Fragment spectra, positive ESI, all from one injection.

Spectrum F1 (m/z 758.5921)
144.101 6 C7H14NO2+
184.073 93
236.148 40 C10H22NO5+
276.268 7 C19H34N+
474.378 22 C26H52NO6+
475.385 6
502.349 5
520.363 26 C30H50NO6+
521.365 10
758.590 100 precursor
What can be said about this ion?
Lipid: DGTS 36:5 (C46H79NO7, [M+H]+). Elutes at 1304 s.

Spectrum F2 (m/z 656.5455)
85.029 17 C4H5O2+
144.102 11 C7H14NO2+
162.111 4 C7H16NO3+
236.149 63 C10H22NO5+
237.152 9
428.337 16 C24H46NO5+
446.347 72 C24H48NO6+
447.350 19
654.565 19
656.543 100 precursor
Best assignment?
Lipid: DGTS 28:0 (C38H73NO7, [M+H]+). Elutes at 1305 s.

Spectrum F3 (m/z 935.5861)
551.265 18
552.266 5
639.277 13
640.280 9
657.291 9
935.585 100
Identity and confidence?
Not annotated. Elutes at 1307 s.

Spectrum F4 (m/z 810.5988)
86.096 4 C5H12N+
125.000 3
184.073 100
185.075 5
236.150 2
276.268 4 C19H34N+
794.648 2
808.582 6
810.603 16 precursor
What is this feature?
Fragments are those of a phosphatidylcholine. Mass fits PC 38:4, C46H84NO8P, as [M+H]+. Only the total of carbons and double bonds is known. Elutes at 1310 s.

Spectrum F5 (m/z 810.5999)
86.097 4
125.000 3
184.073 100
185.076 5
236.150 2
276.269 4 C19H34N+
794.650 3
808.588 6
810.603 19 precursor
Identity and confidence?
Level 3: PC 38:4 | C46H84NO8P | [M+H]+. Elutes at 1311 s.

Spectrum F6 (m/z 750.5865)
86.096 3
104.107 87 C5H14NO+
105.110 4
132.102 28 C6H14NO2+
133.104 2
178.107 6 C7H16NO4+
750.586 100 precursor
Identity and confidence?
Composition C44H80NO8+; not identified further. Class: Glycerolipids. Elutes at 1312 s.

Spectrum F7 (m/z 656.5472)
85.028 22 C4H5O2+
144.102 11 C7H14NO2+
162.112 4 C7H16NO3+
236.149 73 C10H22NO5+
237.152 5
428.337 17 C24H46NO5+
446.347 71 C24H48NO6+
447.352 15
654.565 28
656.544 100 precursor
Annotation?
DGTS 28:0, C38H73NO7, [M+H]+; DGTS or DGTA betaine lipid by its class-specific fragments. Only the total of carbons and double bonds is known. Elutes at 1313 s.

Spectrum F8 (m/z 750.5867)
86.096 4
104.107 100 C5H14NO+
105.110 5
132.102 32 C6H14NO2+
178.107 7 C7H16NO4+
750.586 74 precursor
What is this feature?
Composition C44H80NO8+; not identified further. Class: Glycerolipids. Elutes at 1313 s.

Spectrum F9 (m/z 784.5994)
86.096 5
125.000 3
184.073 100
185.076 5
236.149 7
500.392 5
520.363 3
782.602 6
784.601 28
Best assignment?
No annotation. Elutes at 1314 s.

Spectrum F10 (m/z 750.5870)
86.096 4 C5H12N+
104.107 100 C5H14NO+
105.110 5
132.102 32 C6H14NO2+
178.107 7 C7H16NO4+
750.587 75 precursor
Annotation?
Composition C44H80NO8+; not identified further. Class: Glycerolipids. Elutes at 1315 s.

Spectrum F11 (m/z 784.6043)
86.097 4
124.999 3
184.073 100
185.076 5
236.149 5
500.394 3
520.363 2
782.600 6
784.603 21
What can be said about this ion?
Unassigned. Elutes at 1315 s.

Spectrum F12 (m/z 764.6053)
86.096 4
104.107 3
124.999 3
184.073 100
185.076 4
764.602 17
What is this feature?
Not annotated. Elutes at 1315 s.

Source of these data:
Organism: Orbicella faveolata
Acquired on: impact II
Preparation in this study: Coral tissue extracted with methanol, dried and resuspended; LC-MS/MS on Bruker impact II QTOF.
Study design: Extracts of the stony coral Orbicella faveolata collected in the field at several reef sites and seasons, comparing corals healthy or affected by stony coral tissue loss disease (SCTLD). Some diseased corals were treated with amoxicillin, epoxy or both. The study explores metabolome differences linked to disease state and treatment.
Setting: ECA
Time: Winter
Material: coral tissue extract
Treatment: amoxicillin and epoxy
Health: healthy (SCTLD absent)
Data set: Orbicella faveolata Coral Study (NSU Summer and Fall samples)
